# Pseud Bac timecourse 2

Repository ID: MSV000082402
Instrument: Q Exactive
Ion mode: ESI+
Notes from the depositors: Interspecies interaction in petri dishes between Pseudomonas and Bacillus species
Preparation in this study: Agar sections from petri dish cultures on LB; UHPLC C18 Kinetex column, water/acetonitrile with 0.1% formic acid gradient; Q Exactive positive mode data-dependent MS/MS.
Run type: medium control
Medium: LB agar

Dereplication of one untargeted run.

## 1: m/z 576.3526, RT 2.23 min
strong (>30%): 110.071 [C5H8N3+] 116.071 [C5H10NO2+] 178.134 [C10H16N3+] 183.149 [C10H19N2O+] 211.144 [C11H19N2O2+] 223.156 [C11H19N4O+] 251.150 326.207 576.351 [C28H46N7O6+ precursor]
medium (5-30%): 86.097 [C5H12N+] 138.066 [C6H8N3O+] 206.129 [C11H16N3O+] 229.155 [C11H21N2O3+] 461.287 [C23H37N6O4+]
Likely formula C28H45N7O6 ([M+H]+, ion C28H46N7O6+). Class: Polypeptides.
Structure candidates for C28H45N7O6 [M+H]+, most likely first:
- CC(C)CC(NC(=O)C1CCCN1C(=O)C(CC(C)C)NC(=O)C(N)Cc1cnc[nH]1)C(=O)N1CCCC1C(=O)O (30%)
- CC(C)CC(N)C(=O)NC(Cc1cnc[nH]1)C(=O)N1CCCC1C(=O)NC(CC(C)C)C(=O)N1CCCC1C(=O)O (in silico) (4%)
- something else (66%)

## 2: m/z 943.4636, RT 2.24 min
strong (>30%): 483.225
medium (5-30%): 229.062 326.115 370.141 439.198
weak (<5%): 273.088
Likely formula C20H36N4O6S ([2M+Na]+, ion C40H72N8NaO12S2+). Class: Carboxylic acids and derivatives. Another ion of the same compound would help confirm this.

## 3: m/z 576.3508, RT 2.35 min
strong (>30%): 110.071 [C5H8N3+] 116.071 [C5H10NO2+] 178.134 [C10H16N3+] 183.149 [C10H19N2O+] 211.144 [C11H19N2O2+] 223.156 [C11H19N4O+] 251.150 326.207
medium (5-30%): 86.097 [C5H12N+] 138.066 [C6H8N3O+] 206.129 [C11H16N3O+] 229.155 [C11H21N2O3+] 461.287 [C23H37N6O4+] 576.351 [C28H46N7O6+ precursor]
Likely formula C28H45N7O6 ([M+H]+, ion C28H46N7O6+). Class: Polypeptides.
Structure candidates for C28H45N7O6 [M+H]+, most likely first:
- CC(C)CC(NC(=O)C1CCCN1C(=O)C(CC(C)C)NC(=O)C(N)Cc1cnc[nH]1)C(=O)N1CCCC1C(=O)O (30%)
- CC(C)CC(N)C(=O)NC(Cc1cnc[nH]1)C(=O)N1CCCC1C(=O)NC(CC(C)C)C(=O)N1CCCC1C(=O)O (in silico) (4%)
- something else (66%)

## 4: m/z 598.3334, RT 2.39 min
strong (>30%): 598.333 [C28H45N7NaO6+ precursor]
medium (5-30%): 388.196 455.275 501.280
weak (<5%): 132.054 [C5H7N3Na+] 138.053 245.138 251.136 273.132 291.142 348.190 387.213 483.269 [C23H36N6NaO4+] 570.339 [C27H45N7NaO5+]
Likely formula C28H45N7O6 ([M+Na]+, ion C28H45N7NaO6+). Class: Polypeptides.
Structure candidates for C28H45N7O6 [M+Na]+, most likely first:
- CC(C)CC(NC(=O)C1CCCN1C(=O)C(CC(C)C)NC(=O)C(N)Cc1cnc[nH]1)C(=O)N1CCCC1C(=O)O (30%)
- CCC(C)C(NC(=O)C1CCCN1C(=O)C(NC(=O)C(N)Cc1cnc[nH]1)C(C)CC)C(=O)N1CCCC1C(=O)O (in silico) (4%)
- something else (66%)

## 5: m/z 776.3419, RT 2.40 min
strong (>30%): 136.076 [C8H10NO+] 203.103 [C8H15N2O4+] 340.151 411.188
medium (5-30%): 88.039 [C3H6NO2+] 197.128 [C10H17N2O2+] 225.124 [C11H17N2O3+] 366.166 383.193 546.256
weak (<5%): 86.097 [C5H12N+] 159.076 [C6H11N2O3+] 574.250
Likely formula C35H49N7O13 ([M+H]+, ion C35H50N7O13+). Class: Polypeptides.
Structure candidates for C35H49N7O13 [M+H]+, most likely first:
- CC(C)CC(NC(=O)C1CCC(=O)N1)C(=O)NC(CC(=O)O)C(=O)NC(C)C(=O)NC(Cc1ccc(O)cc1)C(=O)N1CCCC1C(=O)NC(CO)C(=O)O (in silico) (10%)
- something else (90%)
